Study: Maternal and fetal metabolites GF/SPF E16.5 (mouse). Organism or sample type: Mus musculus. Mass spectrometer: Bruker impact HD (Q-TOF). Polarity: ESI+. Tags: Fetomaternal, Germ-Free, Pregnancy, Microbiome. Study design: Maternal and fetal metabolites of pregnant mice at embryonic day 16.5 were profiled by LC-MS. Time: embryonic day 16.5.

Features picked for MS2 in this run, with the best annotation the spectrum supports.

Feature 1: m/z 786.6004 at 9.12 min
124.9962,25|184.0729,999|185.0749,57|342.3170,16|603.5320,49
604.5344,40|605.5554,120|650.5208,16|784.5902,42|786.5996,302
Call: [M+H]+ of PC 36:2, C44H84NO8P (rule-based lipid annotation). Sum composition; the individual chains are not resolved.
Fragment ions: 603.5320 C39H71O4+; 605.5554 C36H78O4P+; 786.5996 precursor

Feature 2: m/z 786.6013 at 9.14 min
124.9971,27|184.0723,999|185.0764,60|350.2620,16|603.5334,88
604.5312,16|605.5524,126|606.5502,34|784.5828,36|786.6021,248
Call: Fragments are those of a phosphatidylcholine. Mass fits PC 36:2, C44H84NO8P, as [M+H]+. Sum composition; the individual chains are not resolved.
Fragment ions: 184.0723 C5H15NO4P+; 603.5334 C39H71O4+; 786.6021 precursor

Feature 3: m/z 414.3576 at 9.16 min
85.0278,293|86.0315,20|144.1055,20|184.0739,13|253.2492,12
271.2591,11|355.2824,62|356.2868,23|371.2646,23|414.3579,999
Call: Composition C24H48NO4+; not identified further. Class: Fatty Acyls.
Fragment ions: 85.0278 C4H5O2+; 253.2492 C17H33O+; 355.2824 C21H39O4+ (C3H9N lost); 414.3579 precursor

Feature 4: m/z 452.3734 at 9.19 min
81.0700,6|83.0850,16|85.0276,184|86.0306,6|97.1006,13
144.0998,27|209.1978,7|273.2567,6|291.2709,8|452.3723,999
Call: Composition C27H50NO4+; not identified further. Class: Fatty Acyls.
Fragment ions: 83.0850 C6H11+; 85.0276 C4H5O2+; 97.1006 C7H13+; 144.0998 C7H14NO2+; 452.3723 precursor

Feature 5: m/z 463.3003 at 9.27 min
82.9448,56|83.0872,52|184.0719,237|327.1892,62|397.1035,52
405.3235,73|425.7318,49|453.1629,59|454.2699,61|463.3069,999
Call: Not annotated.

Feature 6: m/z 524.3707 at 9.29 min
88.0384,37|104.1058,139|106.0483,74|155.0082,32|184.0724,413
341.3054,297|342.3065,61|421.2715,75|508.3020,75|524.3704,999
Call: Fragments are those of a lysophosphatidylcholine. Mass fits LPC 18:0, C26H54NO7P, as [M+H]+. Branching and the place of the chain on the backbone are not determined.
Fragment ions: 88.0384 C3H6NO2+; 104.1058 C5H14NO+; 106.0483 C3H8NO3+; 155.0082 C3H8O5P+; 184.0724 C5H15NO4P+; 524.3704 precursor

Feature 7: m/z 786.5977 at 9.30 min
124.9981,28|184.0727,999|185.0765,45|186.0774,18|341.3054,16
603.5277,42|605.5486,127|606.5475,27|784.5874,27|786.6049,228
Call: Level 3: PC 36:2 | C44H84NO8P | [M+H]+.
Fragment ions: 184.0727 C5H15NO4P+; 605.5486 C39H73O4+; 786.6049 precursor

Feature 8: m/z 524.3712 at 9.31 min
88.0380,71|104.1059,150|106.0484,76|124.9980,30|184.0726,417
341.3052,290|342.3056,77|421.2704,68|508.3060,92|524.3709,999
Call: Lipid: LPC 18:0 (C26H54NO7P, [M+H]+). Branching and the place of the chain on the backbone are not determined.
Fragment ions: 88.0380 C3H6NO2+; 104.1059 C5H14NO+; 106.0484 C3H8NO3+; 124.9980 C2H6O4P+; 184.0726 C5H15NO4P+; 421.2704 C21H42O6P+; 524.3709 precursor

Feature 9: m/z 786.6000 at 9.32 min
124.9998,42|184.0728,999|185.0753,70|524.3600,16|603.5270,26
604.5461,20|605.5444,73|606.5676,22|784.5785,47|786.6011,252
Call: Lipid: PC 36:2 (C44H84NO8P, [M+H]+). Only the total of carbons and double bonds is known.
Fragment ions: 124.9998 C2H6O4P+; 605.5444 C39H73O4+; 786.6011 precursor

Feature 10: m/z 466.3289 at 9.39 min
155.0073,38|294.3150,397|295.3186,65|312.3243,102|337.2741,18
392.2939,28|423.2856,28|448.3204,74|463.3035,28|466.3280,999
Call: C23H49NO6P+; most likely C23H48NO6P as [M+H]+. No structure assigned. Class: Glycerophospholipids.
Fragment ions: 294.3150 C20H40N+; 312.3243 C20H42NO+; 337.2741 C21H37O3+; 423.2856 C21H44O6P+ (C2H5N lost); 466.3280 precursor
Chance of each structure for C23H48NO6P [M+H]+: CCCCCCCCC=CCCCCCCCCNCCOP(=O)(O)OCC(O)CO (in silico): 0.09; other: 0.91

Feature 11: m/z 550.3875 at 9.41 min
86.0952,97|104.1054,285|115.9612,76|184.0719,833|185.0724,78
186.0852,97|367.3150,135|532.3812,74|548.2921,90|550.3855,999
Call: Fragments are those of a lysophosphatidylcholine. Mass fits LPC 20:1, C28H56NO7P, as [M+H]+. The chain is known only by its carbons and double bonds.
Fragment ions: 86.0952 C5H12N+; 104.1054 C5H14NO+; 184.0719 C5H15NO4P+; 367.3150 C23H43O3+; 550.3855 precursor

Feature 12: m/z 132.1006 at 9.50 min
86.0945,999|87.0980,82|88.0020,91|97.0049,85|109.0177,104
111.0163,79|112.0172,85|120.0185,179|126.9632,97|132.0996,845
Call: C6H14NO2+; most likely C6H13NO2 as [M+H]+. No structure assigned. Class: Carboxylic acids and derivatives.
Fragment ions: 86.0945 C5H12N+ (CH2O2 lost); 132.0996 precursor
Chance of each structure for C6H13NO2 [M+H]+: Leucine, CC(C)CC(N)C(=O)O: 0.25; Isoleucine, CCC(C)C(N)C(=O)O: 0.07; other: 0.68

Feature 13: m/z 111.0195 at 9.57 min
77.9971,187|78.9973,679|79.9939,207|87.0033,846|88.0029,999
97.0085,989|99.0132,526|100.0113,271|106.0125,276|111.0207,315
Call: Unknown.

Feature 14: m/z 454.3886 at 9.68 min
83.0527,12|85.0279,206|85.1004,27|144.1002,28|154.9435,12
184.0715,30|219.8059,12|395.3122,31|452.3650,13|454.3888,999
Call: Level 3: CAR 20:1 | C27H51NO4 | [M+H]+.
Fragment ions: 85.0279 C4H5O2+; 85.1004 C6H13+; 144.1002 C7H14NO2+; 395.3122 C24H43O4+ (C3H9N lost); 454.3888 precursor

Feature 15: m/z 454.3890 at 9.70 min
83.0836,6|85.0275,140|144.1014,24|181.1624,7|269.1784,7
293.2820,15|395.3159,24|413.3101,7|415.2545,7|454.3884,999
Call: CAR 20:1, C27H51NO4, [M+H]+; acylcarnitine by its class-specific fragments. Double-bond position and branching are not determined.
Fragment ions: 83.0836 C6H11+; 85.0275 C4H5O2+; 144.1014 C7H14NO2+; 293.2820 C20H37O+; 395.3159 C24H43O4+ (C3H9N lost); 454.3884 precursor

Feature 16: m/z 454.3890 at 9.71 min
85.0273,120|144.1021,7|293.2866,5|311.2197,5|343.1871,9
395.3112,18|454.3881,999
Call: acylcarnitine; CAR 20:1; C27H51NO4; [M+H]+. The chain is known only by its carbons and double bonds.
Fragment ions: 85.0273 C4H5O2+; 144.1021 C7H14NO2+; 311.2197 C18H31O4+; 395.3112 C24H43O4+ (C3H9N lost); 454.3881 precursor

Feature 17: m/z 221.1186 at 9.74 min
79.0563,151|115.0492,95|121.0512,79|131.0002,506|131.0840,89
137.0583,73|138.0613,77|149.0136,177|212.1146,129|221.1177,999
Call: Not annotated.

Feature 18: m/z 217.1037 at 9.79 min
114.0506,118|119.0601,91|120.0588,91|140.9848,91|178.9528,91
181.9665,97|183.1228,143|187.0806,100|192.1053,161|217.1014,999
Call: No confident match or formula.

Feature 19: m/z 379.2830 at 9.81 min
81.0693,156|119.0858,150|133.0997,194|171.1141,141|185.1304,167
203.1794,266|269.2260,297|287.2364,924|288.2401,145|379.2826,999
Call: Composition C23H39O4+; not identified further. Class: Glycerolipids.
Fragment ions: 81.0693 C6H9+; 119.0858 C9H11+; 133.0997 C10H13+; 171.1141 C13H15+; 185.1304 C14H17+; 203.1794 C15H23+; 269.2260 C20H29+; 287.2364 C20H31O+ (C3H8O3 lost); 379.2826 precursor

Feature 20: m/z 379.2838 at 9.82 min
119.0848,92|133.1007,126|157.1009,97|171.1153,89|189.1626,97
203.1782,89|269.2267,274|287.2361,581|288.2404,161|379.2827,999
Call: Composition C23H39O4+; not identified further. Class: Glycerolipids.
Fragment ions: 119.0848 C9H11+; 133.1007 C10H13+; 157.1009 C12H13+; 171.1153 C13H15+; 189.1626 C14H21+; 203.1782 C15H23+; 269.2267 C20H29+; 287.2361 C20H31O+ (C3H8O3 lost); 379.2827 precursor

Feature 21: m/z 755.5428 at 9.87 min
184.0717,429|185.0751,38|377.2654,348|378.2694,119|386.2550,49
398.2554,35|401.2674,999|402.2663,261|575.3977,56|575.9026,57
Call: No annotation.

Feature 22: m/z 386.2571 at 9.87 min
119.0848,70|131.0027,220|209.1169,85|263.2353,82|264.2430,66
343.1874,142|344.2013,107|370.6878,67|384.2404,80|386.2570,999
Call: No annotation.

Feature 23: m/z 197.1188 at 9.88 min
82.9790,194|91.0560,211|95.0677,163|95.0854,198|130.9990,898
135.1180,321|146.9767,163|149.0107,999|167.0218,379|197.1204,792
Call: Unassigned.

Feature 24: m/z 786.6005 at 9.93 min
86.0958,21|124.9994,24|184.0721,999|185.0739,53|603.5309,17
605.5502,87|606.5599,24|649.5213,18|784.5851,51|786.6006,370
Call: Fragments are those of a phosphatidylcholine. Mass fits PC 36:2, C44H84NO8P, as [M+H]+. Sum composition; the individual chains are not resolved.
Fragment ions: 184.0721 C5H15NO4P+; 605.5502 C39H73O4+; 786.6006 precursor

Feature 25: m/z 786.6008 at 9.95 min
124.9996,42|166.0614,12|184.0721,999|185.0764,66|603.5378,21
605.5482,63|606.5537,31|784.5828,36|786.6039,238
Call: Lipid: PC 36:2 (C44H84NO8P, [M+H]+). Sum composition; the individual chains are not resolved.
Fragment ions: 124.9996 C2H6O4P+; 184.0721 C5H15NO4P+; 605.5482 C39H73O4+; 786.6039 precursor

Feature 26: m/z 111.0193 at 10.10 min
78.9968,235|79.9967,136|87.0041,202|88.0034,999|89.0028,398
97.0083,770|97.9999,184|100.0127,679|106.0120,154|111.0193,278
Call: Unassigned.

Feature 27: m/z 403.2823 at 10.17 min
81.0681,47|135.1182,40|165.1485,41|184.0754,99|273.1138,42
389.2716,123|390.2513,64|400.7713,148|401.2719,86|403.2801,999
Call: No annotation.

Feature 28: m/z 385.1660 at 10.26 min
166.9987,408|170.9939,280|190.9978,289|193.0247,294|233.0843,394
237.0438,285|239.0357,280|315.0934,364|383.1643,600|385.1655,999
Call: Unknown.

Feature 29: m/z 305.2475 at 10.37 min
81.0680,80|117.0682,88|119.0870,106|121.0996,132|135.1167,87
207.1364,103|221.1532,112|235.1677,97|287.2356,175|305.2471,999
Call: Composition C20H33O2+; not identified further.
Fragment ions: 81.0680 C6H9+; 117.0682 C9H9+; 121.0996 C9H13+; 135.1167 C10H15+; 207.1364 C13H19O2+ (C7H14 lost); 221.1532 C14H21O2+ (C6H12 lost); 235.1677 C15H23O2+ (C5H10 lost); 287.2356 C20H31O+ (H2O lost); 305.2471 precursor

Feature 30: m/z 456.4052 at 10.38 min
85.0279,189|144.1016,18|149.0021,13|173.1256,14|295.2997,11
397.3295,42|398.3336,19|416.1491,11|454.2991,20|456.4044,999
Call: CAR 20:0, C27H53NO4, [M+H]+; acylcarnitine by its class-specific fragments.
Fragment ions: 85.0279 C4H5O2+; 144.1016 C7H14NO2+; 295.2997 C20H39O+; 397.3295 C24H45O4+ (C3H9N lost); 456.4044 precursor
